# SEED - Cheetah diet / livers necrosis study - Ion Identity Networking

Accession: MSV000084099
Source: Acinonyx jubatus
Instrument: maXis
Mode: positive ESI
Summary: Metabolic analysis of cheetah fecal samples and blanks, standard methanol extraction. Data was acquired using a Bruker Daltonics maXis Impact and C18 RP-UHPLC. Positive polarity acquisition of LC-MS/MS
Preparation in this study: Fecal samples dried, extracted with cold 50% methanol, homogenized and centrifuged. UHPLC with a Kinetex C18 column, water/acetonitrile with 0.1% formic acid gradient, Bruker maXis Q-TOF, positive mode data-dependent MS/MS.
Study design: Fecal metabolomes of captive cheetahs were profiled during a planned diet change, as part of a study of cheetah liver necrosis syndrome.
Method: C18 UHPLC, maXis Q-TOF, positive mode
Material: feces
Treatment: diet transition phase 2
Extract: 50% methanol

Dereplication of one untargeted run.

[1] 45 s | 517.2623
strong (>30%): 230.1137 [C9H16N3O4+]
medium (5-30%): 70.0649 [C4H8N+] 133.0611 [C4H9N2O3+] 157.0980 [C7H13N2O2+] 173.1273 185.0925 [C8H13N2O3+] 201.1229 [C9H17N2O3+] 213.0855 [C7H11N5O3+•] 231.1154 288.1581 317.1444
weak (<5%): 232.1199
-> C21H37N6O9+; most likely C21H36N6O9 as [M+H]+. No structure assigned. Class: Polypeptides. Confidence 0.98.

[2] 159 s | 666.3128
strong (>30%): 157.0972 [C7H13N2O2+] 175.0714 [C6H11N2O4+] 205.1005 216.0967 233.0944 242.1516 243.1354 [C12H15N6+] 260.1602 [C11H22N3O4+] 303.1286 320.1268 434.2207 517.2052 622.0271 666.3130 [precursor]
-> C26H48N7O11S+; most likely C26H47N7O11S as [M+H]+. No structure assigned. Class: Carboxylic acids and derivatives. Confidence 0.94.

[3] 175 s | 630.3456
strong (>30%): 230.1146
medium (5-30%): 70.0655 [C4H8N+] 86.0961 [C5H12N+] 133.0614 [C4H9N2O3+] 173.1290 [C8H17N2O2+] 185.0966 [C13H13O+] 187.1470 201.1250 213.0917 [C14H13O2+] 231.1168 296.1974 [C15H26N3O3+] 317.1449 401.2428 630.3478 [precursor]
-> C27H48N7O10+; most likely C27H47N7O10 as [M+H]+. No structure assigned. Class: Polypeptides. Confidence 0.95.

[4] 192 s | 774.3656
strong (>30%): 136.0756 [C8H10NO+] 207.1124 [C11H15N2O2+] 235.1078 [C12H15N2O3+] 295.1660 306.1447 [C15H20N3O4+] 391.1599 [C17H27O10+] 462.1972 774.3685 [precursor]
medium (5-30%): 223.1068 [C9H13N5O2+•] 251.1008 320.1242 [C15H18N3O5+] 375.1686 393.1734 480.2148
-> C36H52N7O12+; most likely C36H51N7O12 as [M+H]+. No structure assigned. Class: Polypeptides. Confidence 0.95.
Candidates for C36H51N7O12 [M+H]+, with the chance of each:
  CC(C)CC(NC(=O)C(Cc1ccc(O)cc1)NC(=O)C(CO)NC(=O)C(CO)NC(=O)C(C)NC(=O)C(C)NC(=O)C(N)Cc1ccc(O)cc1)C(=O)O (in silico), p=0.15
  something else, p=0.85

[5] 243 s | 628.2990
strong (>30%): 120.0809 [C8H10N+] 207.1125 [C11H15N2O2+] 235.1076 [C12H15N2O3+] 263.1040 279.1688 332.1209 [C11H18N5O7+]
medium (5-30%): 236.1106 343.1680 [C22H21N3O+•] 350.1325 [C13H22N2O9+•] 366.2017 [C18H28N3O5+] 381.1095 [C20H17N2O6+] 451.1935 622.0262 625.0255
-> C31H42N5O9+; most likely C31H41N5O9 as [M+H]+. No structure assigned. Confidence 0.98.

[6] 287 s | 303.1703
strong (>30%): 243.1493 [C15H19N2O+ (C2H4O2 lost)]
medium (5-30%): 124.0753 [C7H10NO+] 148.0758 [C9H10NO+] 166.0847 180.1042 214.1105 215.1177 [C13H15N2O+ (C4H8O2 lost)] 226.1234 [C15H16NO+ (C2H7NO2 lost)] 228.1258 229.1305 230.1415 [C14H18N2O+•] 231.1475 244.1534 303.1700 [precursor]
-> Ion formula C17H23N2O3+; adduct and structure open. Class: Tetrapyrroles and derivatives. Confidence 1.00.

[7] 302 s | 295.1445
strong (>30%): 235.1231 [C16H15N2+ (C2H4O2 lost)] 280.1213 [C17H16N2O2+•] 295.1440 [precursor]
medium (5-30%): 117.0567 [C8H7N+•] 130.0656 [C9H8N+] 136.0755 [C8H10NO+] 164.0705 [C9H10NO2+] 220.0993 [C15H12N2+•] 221.1062 222.1145 [C15H14N2+•] 236.1283 249.1395 [C17H17N2+ (CH2O2 lost)] 277.1325 281.1227
-> Ion formula C18H19N2O2+; adduct and structure open. Class: Indoles and derivatives. Confidence 0.99.

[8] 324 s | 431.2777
strong (>30%): 413.2663 [C24H38NaO4+ (H2O lost)] 431.2778 [precursor]
medium (5-30%): 107.0840 143.0867 145.1003 147.1143 161.1326 [C12H17+] 176.1533 185.1360 339.2676 [C24H35O+ (H5NaO4 lost)] 395.2947 414.2731 [C24H39NaO4+•] 414.3051 429.2599
-> Ion formula C24H40NaO5+; adduct and structure open. Confidence 0.98.

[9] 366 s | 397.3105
strong (>30%): 145.1014 [C11H13+] 213.1640 [C16H21+] 397.3103 [precursor]
medium (5-30%): 95.0856 [C7H11+] 105.0705 [C8H9+] 119.0860 [C9H11+] 133.1012 [C10H13+] 135.1166 [C10H15+] 147.1163 [C11H15+] 159.1171 [C12H15+] 161.1337 199.1485 [C15H19+] 227.1777 289.2152
-> Ion formula C27H41O2+; adduct and structure open. Class: Steroids and steroid derivatives. Confidence 0.99.

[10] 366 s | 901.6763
strong (>30%): 397.3104 [C27H41O2+] 415.3203 [C27H43O3+]
medium (5-30%): 398.3141 416.3251
weak (<5%): 213.1649 287.2013 289.2186 379.2957 380.3008 383.3301 399.3181 413.3083 417.3283 468.3684
-> Ion formula C54H93O10+; adduct and structure open. Class: Steroids and steroid derivatives. Confidence 0.98.
Candidates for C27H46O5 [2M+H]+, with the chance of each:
  trihydroxycholestanoic acid, CC(CCCC(C)C1CCC2C3C(O)CC4CC(O)CCC4(C)C3CC(O)C12C)C(=O)O, p=0.30
  CCC1C(O)C2C(CC(O)C3(C)C(C(C)CC(C)C(=O)O)CCC23)C2(C)CCC(O)CC12, p=0.06
  CC(CCCC(C)C1CC(O)C2C3C(O)CC4CC(O)CCC4(C)C3CCC12C)C(=O)O, p=0.04
  something else, p=0.60

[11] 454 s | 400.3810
strong (>30%): 311.2955 [C20H39O2+ (C4H11NO lost)]
medium (5-30%): 117.9631 312.2989 400.3762 [precursor]
-> Ion formula C24H50NO3+; adduct and structure open. Confidence 0.99.
Candidates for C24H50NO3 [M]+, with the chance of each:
  2-hydroxyethyl-dimethyl-(2-octadecanoyloxyethyl)azanium, CCCCCCCCCCCCCCCCCC(=O)OCC[N+](C)(C)CCO, p=0.40
  something else, p=0.60

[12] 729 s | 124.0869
strong (>30%): 124.0870 [precursor]
medium (5-30%): 62.9310 64.9286 80.0491 [C5H6N+ (CH4N2 lost)] 83.0603 [C4H7N2+ (C2H3N lost)] 107.0604 [C6H7N2+ (NH3 lost)] 121.0872 122.0943
weak (<5%): 84.0617 106.0637 108.0678 [C6H8N2+•]
-> Ion formula C6H10N3+; adduct and structure open. Class: Diazines. Confidence 1.00.
